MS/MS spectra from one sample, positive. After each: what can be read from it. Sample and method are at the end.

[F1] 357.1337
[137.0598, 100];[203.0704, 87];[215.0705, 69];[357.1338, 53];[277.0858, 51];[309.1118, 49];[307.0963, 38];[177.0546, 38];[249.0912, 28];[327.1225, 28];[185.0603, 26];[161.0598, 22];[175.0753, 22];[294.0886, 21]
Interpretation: Ion formula C20H21O6+; adduct and structure open. It comes off at 2.4 min.

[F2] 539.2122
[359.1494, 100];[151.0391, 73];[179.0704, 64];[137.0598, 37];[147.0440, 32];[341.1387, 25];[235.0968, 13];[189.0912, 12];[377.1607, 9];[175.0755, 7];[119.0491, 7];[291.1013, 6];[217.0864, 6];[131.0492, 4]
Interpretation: Likely formula C26H34O12 ([M+H]+, ion C26H35O12+). It comes off at 2.3 min.

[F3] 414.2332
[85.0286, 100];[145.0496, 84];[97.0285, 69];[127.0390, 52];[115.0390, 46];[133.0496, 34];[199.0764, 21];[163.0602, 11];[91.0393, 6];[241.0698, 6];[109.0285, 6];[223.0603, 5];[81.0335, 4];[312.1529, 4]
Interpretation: Likely formula C17H32O10 ([M+NH4]+, ion C17H36NO10+). Likely class: Fatty Acyls. It comes off at 2.5 min.
Candidates for C17H32O10 [M+NH4]+, with the chance of each: hexyl 6-O-pentopyranosylhexopyranoside, CCCCCCOC1OC(COC2OCC(O)C(O)C2O)C(O)C(O)C1O: 42%; 1-Hexanol arabinosylglucoside, CCCCCCOC1OC(COC2OC(CO)C(O)C2O)C(O)C(O)C1O: 9%; none of these: 49%

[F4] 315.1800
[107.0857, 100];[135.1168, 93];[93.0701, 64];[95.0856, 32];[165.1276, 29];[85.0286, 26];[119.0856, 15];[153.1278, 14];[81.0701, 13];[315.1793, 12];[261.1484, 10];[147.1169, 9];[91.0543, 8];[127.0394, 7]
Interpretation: Ion formula C16H27O6+; adduct and structure open. It comes off at 2.3 min.

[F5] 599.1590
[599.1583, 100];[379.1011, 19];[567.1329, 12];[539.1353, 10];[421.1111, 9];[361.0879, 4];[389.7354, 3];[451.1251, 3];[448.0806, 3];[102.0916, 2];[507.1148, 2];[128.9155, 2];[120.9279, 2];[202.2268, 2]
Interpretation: Likely formula C24H32O16 ([M+Na]+, ion C24H32NaO16+). It comes off at 2.3 min.

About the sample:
Source: Cucumis melo
Mass spectrometer: q-exactive
Treatment: untreated seeds (control)
Time: 45 days plant
Material: stem
Data set: Bacterized plants 2 - control and 3610
Tags: Bacillus, melon
Accession: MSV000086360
